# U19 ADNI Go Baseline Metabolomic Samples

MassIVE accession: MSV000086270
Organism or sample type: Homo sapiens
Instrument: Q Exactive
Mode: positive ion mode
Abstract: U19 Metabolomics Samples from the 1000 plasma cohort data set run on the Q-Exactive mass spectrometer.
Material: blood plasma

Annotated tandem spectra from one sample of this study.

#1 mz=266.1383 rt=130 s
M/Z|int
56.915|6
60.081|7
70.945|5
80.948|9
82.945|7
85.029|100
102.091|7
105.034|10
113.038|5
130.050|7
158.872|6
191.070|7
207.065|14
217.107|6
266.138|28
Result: The ion is C14H20NO4+. Confidence 1.00.
Fragment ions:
- 60.081 = C3H10N+
- 85.029 = C4H5O2+
- 102.091 = C5H12NO+
- 105.034 = C7H5O+
- 130.050 = C5H8NO3+
- 191.070 = C11H11O3+
- 207.065 = C11H11O4+
- 266.138 = C14H20NO4+ precursor

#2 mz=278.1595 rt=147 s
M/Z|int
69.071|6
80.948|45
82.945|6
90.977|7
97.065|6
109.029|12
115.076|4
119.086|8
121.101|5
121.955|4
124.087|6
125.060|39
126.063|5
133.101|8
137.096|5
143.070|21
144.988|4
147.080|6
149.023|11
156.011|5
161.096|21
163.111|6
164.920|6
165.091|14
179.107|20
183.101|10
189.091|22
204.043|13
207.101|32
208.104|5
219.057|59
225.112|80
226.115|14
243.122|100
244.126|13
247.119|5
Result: C12H24NO6+; most likely C12H20O6 as [M+NH4]+. No structure assigned. Confidence 0.94.
Fragment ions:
- 69.071 = C5H9+
- 97.065 = C6H9O+
- 109.029 = C6H5O2+
- 115.076 = C6H11O2+
- 119.086 = C9H11+
- 121.101 = C9H13+
- 125.060 = C7H9O2+
- 133.101 = C10H13+
- 137.096 = C9H13O+
- 143.070 = C7H11O3+
- 147.080 = C10H11O+
- 149.023 = C8H5O3+
- 161.096 = C11H13O+
- 163.111 = C11H15O+
- 165.091 = C10H13O2+
- 179.107 = C11H15O2+
- 183.101 = C10H15O3+
- 189.091 = C12H13O2+
- 207.101 = C12H15O3+
- 225.112 = C12H17O4+
- 243.122 = C12H19O5+

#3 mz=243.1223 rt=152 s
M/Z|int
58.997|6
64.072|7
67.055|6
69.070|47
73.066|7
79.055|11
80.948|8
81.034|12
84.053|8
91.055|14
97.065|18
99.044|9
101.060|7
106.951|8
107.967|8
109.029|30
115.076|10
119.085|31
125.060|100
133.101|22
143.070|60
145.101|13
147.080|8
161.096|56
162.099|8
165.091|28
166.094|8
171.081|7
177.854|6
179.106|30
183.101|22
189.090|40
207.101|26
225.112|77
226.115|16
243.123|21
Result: The ion is C12H19O5+. Confidence 1.00.
Fragment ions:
- 67.055 = C5H7+
- 69.070 = C5H9+
- 73.066 = C4H9O+
- 79.055 = C6H7+
- 81.034 = C5H5O+
- 91.055 = C7H7+
- 97.065 = C6H9O+
- 99.044 = C5H7O2+
- 101.060 = C5H9O2+
- 109.029 = C6H5O2+
- 115.076 = C6H11O2+
- 119.085 = C9H11+
- 125.060 = C7H9O2+
- 133.101 = C10H13+
- 143.070 = C7H11O3+
- 145.101 = C11H13+
- 147.080 = C10H11O+
- 161.096 = C11H13O+
- 165.091 = C10H13O2+
- 171.081 = C12H11O+
- 179.106 = C11H15O2+
- 183.101 = C10H15O3+
- 189.090 = C12H13O2+
- 207.101 = C12H15O3+
- 225.112 = C12H17O4+
- 243.123 = C12H19O5+ precursor

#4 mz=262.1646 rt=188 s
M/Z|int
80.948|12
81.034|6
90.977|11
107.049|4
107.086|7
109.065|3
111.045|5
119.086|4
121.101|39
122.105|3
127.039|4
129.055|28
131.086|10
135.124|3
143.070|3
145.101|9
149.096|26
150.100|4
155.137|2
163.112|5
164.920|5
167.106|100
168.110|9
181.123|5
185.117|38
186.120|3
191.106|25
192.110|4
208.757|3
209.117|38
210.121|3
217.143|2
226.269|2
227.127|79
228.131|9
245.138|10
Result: C12H24NO5+; most likely C12H20O5 as [M+NH4]+. No structure assigned. Confidence 0.98.
Fragment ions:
- 81.034 = C5H5O+
- 107.049 = C7H7O+
- 107.086 = C8H11+
- 111.045 = C6H7O2+
- 121.101 = C9H13+
- 127.039 = C6H7O3+
- 129.055 = C6H9O3+
- 131.086 = C10H11+
- 145.101 = C11H13+
- 149.096 = C10H13O+
- 163.112 = C11H15O+
- 167.106 = C10H15O2+
- 181.123 = C11H17O2+
- 185.117 = C10H17O3+
- 191.106 = C12H15O2+
- 209.117 = C12H17O3+
- 227.127 = C12H19O4+
- 245.138 = C12H21O5+

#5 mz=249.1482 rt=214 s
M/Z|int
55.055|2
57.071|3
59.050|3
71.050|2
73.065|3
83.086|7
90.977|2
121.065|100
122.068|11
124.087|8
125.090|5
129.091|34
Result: The ion is C15H21O3+. Confidence 1.00.
Fragment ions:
- 83.086 = C6H11+
- 121.065 = C8H9O+
- 129.091 = C7H13O2+

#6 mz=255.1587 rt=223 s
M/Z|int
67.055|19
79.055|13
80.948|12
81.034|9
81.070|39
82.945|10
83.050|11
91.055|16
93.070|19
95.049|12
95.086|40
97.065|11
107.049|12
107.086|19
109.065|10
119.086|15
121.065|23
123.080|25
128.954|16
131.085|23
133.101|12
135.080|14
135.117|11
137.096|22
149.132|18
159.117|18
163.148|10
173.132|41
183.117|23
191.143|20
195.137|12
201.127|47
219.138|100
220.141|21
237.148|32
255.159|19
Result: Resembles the [M+H-H2O]+ spectrum of FA 18:2;O3 (m/z 311.2217); the precursor differs by -C4H8. Ion formula C14H23O4+. The formula is firmer than the structure.
Fragment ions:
- 67.055 = C5H7+
- 79.055 = C6H7+
- 81.034 = C5H5O+
- 81.070 = C6H9+
- 83.050 = C5H7O+
- 91.055 = C7H7+
- 93.070 = C7H9+
- 95.049 = C6H7O+
- 95.086 = C7H11+
- 97.065 = C6H9O+
- 107.049 = C7H7O+
- 107.086 = C8H11+
- 109.065 = C7H9O+
- 119.086 = C9H11+
- 121.065 = C8H9O+
- 123.080 = C8H11O+
- 131.085 = C10H11+
- 133.101 = C10H13+
- 135.080 = C9H11O+
- 135.117 = C10H15+
- 137.096 = C9H13O+
- 149.132 = C11H17+
- 159.117 = C12H15+
- 173.132 = C13H17+
- 183.117 = C14H15+
- 195.137 = C12H19O2+
- 201.127 = C14H17O+
- 219.138 = C14H19O2+
- 237.148 = C14H21O3+
- 255.159 = C14H23O4+ precursor

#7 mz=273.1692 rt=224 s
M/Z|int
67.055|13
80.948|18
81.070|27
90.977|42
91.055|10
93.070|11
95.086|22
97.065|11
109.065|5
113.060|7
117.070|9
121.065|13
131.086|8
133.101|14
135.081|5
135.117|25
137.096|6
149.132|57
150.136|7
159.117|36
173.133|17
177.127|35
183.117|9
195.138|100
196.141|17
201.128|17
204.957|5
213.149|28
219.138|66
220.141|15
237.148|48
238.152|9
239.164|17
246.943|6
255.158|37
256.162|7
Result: C14H25O5+; most likely C14H24O5 as [M+H]+. No structure assigned. Confidence 0.85.
Ranked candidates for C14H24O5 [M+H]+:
- 34% 8-[5-(carboxymethyl)oxolan-2-yl]octanoic acid, O=C(O)CCCCCCCC1CCC(CC(=O)O)O1
- 66% none of these
Fragment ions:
- 67.055 = C5H7+
- 81.070 = C6H9+
- 91.055 = C7H7+
- 93.070 = C7H9+
- 95.086 = C7H11+
- 97.065 = C6H9O+
- 109.065 = C7H9O+
- 113.060 = C6H9O2+
- 117.070 = C9H9+
- 121.065 = C8H9O+
- 131.086 = C10H11+
- 133.101 = C10H13+
- 135.081 = C9H11O+
- 135.117 = C10H15+
- 137.096 = C9H13O+
- 149.132 = C11H17+
- 159.117 = C12H15+
- 173.133 = C13H17+
- 177.127 = C12H17O+
- 183.117 = C14H15+
- 195.138 = C12H19O2+
- 201.128 = C14H17O+
- 213.149 = C12H21O3+
- 219.138 = C14H19O2+
- 237.148 = C14H21O3+
- 255.158 = C14H23O4+

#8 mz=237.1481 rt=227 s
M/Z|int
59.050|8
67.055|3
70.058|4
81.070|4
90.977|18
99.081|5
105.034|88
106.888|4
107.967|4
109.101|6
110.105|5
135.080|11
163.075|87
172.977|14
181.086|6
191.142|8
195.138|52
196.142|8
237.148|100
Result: C14H21O3+; most likely C14H20O3 as [M+H]+. No structure assigned. Confidence 0.99.
Fragment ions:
- 59.050 = C3H7O+
- 81.070 = C6H9+
- 99.081 = C6H11O+
- 105.034 = C7H5O+
- 109.101 = C8H13+
- 135.080 = C9H11O+
- 163.075 = C10H11O2+
- 181.086 = C10H13O3+
- 191.142 = C13H19O+
- 195.138 = C12H19O2+
- 237.148 = C14H21O3+ precursor
